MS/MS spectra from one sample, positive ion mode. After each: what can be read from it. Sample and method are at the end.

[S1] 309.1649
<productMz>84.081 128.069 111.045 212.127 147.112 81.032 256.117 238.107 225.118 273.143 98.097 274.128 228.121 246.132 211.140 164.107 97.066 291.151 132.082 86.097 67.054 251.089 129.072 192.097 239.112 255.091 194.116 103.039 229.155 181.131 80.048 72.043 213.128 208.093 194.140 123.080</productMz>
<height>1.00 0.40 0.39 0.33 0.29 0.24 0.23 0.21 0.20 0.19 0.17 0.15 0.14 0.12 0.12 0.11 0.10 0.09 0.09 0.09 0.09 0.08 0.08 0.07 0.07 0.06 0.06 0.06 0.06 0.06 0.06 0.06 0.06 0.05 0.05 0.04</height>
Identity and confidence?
C12H25N2O7+; most likely C12H24N2O7 as [M+H]+. No structure assigned. It comes off at 56.3 min.
Peak formulas, by exact mass: 274.128 C12H20NO6+; 273.143 C12H21N2O5+; 256.117 C12H18NO5+; 246.132 C11H20NO5+; 238.107 C12H16NO4+; 229.155 C11H21N2O3+; 228.121 C11H18NO4+; 212.127 C11H18NO3+; 194.140 C8H20NO4+; 194.116 C11H16NO2+; 164.107 C10H14NO+; 147.112 C6H15N2O2+; 123.080 C8H11O+; 103.039 C4H7O3+; 98.097 C6H12N+; 86.097 C5H12N+; 84.081 C5H10N+; 67.054 C5H7+
Ranked candidates for C12H24N2O7 [M+H]+: 0.27 fructosyl-lysine, NC(CCCCNCC(=O)C(O)C(O)C(O)CO)C(=O)O; 0.06 NCCCCC(NCC1(O)OC(CO)C(O)C1O)C(=O)O; 0.04 NC(CCCCNC1(CO)OC(CO)C(O)C1O)C(=O)O; 0.04 NC(CCCCNCC1(O)OCC(O)C(O)C1O)C(=O)O; 0.03 NCCCCC(NCC(=O)C(O)C(O)C(O)CO)C(=O)O; 0.56 not listed

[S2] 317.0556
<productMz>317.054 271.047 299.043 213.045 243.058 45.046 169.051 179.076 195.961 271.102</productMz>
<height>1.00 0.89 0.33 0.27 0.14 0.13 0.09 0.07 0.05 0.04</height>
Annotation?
Formula only (level 4): C16H10F2N2OS, [M+H]+. It comes off at 56.4 min.
Peak formulas, by exact mass: 317.054 C16H11F2N2OS+ (precursor); 299.043 C16H9F2N2S+; 271.047 C15H10FNOS+•; 243.058 C13H11N2OS+; 169.051 C11H7NO+•

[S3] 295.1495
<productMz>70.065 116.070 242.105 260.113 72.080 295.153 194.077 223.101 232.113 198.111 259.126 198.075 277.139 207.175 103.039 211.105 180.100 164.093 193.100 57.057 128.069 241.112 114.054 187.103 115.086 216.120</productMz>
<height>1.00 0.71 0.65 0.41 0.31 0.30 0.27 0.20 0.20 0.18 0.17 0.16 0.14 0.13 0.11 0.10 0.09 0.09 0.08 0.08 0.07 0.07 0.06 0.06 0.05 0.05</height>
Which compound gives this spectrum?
C11H23N2O7+; most likely C11H22N2O7 as [M+H]+. No structure assigned. It comes off at 56.4 min.
Peak formulas, by exact mass: 295.153 C11H23N2O7+ (precursor); 277.139 C11H21N2O6+; 260.113 C11H18NO6+; 198.111 C10H16NO3+; 116.070 C5H10NO2+; 115.086 C5H11N2O+; 114.054 C5H8NO2+; 103.039 C4H7O3+; 72.080 C4H10N+; 70.065 C4H8N+
Ranked candidates for C11H22N2O7 [M+H]+: 0.18 NCCCC(NCC(=O)C(O)C(O)C(O)CO)C(=O)O; 0.08 NC(CCCNCC(=O)C(O)C(O)C(O)CO)C(=O)O (in silico); 0.74 not listed

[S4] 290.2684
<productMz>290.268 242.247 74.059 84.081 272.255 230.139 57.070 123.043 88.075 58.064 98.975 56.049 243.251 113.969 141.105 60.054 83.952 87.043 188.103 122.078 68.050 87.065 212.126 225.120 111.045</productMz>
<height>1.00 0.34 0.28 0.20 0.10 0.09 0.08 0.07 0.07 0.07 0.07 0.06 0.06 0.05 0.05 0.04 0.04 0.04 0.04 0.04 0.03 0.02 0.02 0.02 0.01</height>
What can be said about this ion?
Ion formula C16H36NO3+; adduct and structure open. It comes off at 56.4 min.
Peak formulas, by exact mass: 290.268 C16H36NO3+ (precursor); 242.247 C15H32NO+; 88.075 C4H10NO+; 84.081 C5H10N+; 74.059 C3H8NO+; 68.050 C4H6N+; 57.070 C4H9+; 56.049 C3H6N+

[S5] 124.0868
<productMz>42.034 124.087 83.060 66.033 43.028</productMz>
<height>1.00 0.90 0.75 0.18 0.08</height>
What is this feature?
Ion formula C6H10N3+; adduct and structure open. It comes off at 56.7 min.
Peak formulas, by exact mass: 124.087 C6H10N3+ (precursor); 83.060 C4H7N2+; 66.033 C4H4N+; 42.034 C2H4N+

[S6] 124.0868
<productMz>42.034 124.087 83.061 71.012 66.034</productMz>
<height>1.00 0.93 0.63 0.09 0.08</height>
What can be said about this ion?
Ion formula C6H10N3+; adduct and structure open. It comes off at 56.7 min.
Peak formulas, by exact mass: 124.087 C6H10N3+ (precursor); 83.061 C4H7N2+; 66.034 C4H4N+; 42.034 C2H4N+

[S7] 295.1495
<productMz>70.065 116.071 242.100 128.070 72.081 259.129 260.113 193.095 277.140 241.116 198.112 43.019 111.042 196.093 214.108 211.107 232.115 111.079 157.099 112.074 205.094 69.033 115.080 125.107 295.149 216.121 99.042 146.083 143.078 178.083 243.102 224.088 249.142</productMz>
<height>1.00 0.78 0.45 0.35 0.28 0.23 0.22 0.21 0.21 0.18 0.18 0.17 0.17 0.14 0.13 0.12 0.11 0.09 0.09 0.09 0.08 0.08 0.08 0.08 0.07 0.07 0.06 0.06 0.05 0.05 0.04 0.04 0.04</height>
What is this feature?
C11H23N2O7+; most likely C11H22N2O7 as [M+H]+. No structure assigned. It comes off at 57.0 min.
Peak formulas, by exact mass: 295.149 C11H23N2O7+ (precursor); 277.140 C11H21N2O6+; 260.113 C11H18NO6+; 259.129 C11H19N2O5+; 214.108 C10H16NO4+; 211.107 C10H15N2O3+; 198.112 C10H16NO3+; 128.070 C6H10NO2+; 125.107 C7H13N2+; 116.071 C5H10NO2+; 72.081 C4H10N+; 70.065 C4H8N+; 69.033 C4H5O+
Ranked candidates for C11H22N2O7 [M+H]+: 0.18 NCCCC(NCC(=O)C(O)C(O)C(O)CO)C(=O)O; 0.08 NC(CCCNCC(=O)C(O)C(O)C(O)CO)C(=O)O (in silico); 0.74 not listed

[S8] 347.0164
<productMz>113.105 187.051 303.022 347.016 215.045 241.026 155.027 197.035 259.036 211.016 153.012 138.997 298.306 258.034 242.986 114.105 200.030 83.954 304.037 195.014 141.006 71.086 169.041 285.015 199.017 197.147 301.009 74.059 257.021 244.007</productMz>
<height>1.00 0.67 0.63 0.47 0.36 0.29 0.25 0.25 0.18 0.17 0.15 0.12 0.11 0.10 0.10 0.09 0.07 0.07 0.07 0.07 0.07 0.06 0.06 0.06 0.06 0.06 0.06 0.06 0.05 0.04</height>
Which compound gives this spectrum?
Unassigned. It comes off at 57.0 min.

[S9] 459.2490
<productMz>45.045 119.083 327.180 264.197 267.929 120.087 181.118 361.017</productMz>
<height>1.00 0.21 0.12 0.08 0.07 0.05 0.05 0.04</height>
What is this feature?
No confident match or formula. It comes off at 57.1 min.

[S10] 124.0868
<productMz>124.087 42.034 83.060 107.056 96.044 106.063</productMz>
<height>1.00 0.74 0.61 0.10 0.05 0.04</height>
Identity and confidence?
Ion formula C6H10N3+; adduct and structure open. It comes off at 57.2 min.
Peak formulas, by exact mass: 124.087 C6H10N3+ (precursor); 83.060 C4H7N2+; 42.034 C2H4N+

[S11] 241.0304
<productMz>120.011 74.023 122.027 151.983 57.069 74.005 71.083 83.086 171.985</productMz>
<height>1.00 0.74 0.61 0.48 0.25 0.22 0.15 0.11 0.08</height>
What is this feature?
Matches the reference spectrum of Cystine. Formula C6H12N2O4S2, ion [M+H]+, structure NC(CSSCC(N)C(=O)O)C(=O)O. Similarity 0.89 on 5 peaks. It comes off at 57.5 min.
Peak formulas, by exact mass: 151.983 C3H6NO2S2+; 122.027 C3H8NO2S+; 120.011 C3H6NO2S+; 74.023 C2H4NO2+; 74.005 C2H4NS+

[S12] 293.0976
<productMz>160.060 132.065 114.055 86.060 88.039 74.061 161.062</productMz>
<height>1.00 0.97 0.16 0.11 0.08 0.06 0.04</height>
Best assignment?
Level 2: EDTA | C10H16N2O8 | [M+H]+ | O=C(O)CN(CCN(CC(=O)O)CC(=O)O)CC(=O)O. It comes off at 57.8 min.
Peak formulas, by exact mass: 160.060 C6H10NO4+ (*CCN(CC(=O)O)CC(=O)O); 132.065 C5H10NO3+; 114.055 C5H8NO2+; 88.039 C3H6NO2+; 86.060 C4H8NO+; 74.061 C3H8NO+

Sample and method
Source: Homo sapiens
Mass spectrometer: 6545 Q-TOF LC/MS
Run details: dose: 5 uL injection
Title: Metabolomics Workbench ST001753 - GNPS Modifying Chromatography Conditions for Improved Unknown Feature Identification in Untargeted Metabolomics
Tags: GNPS
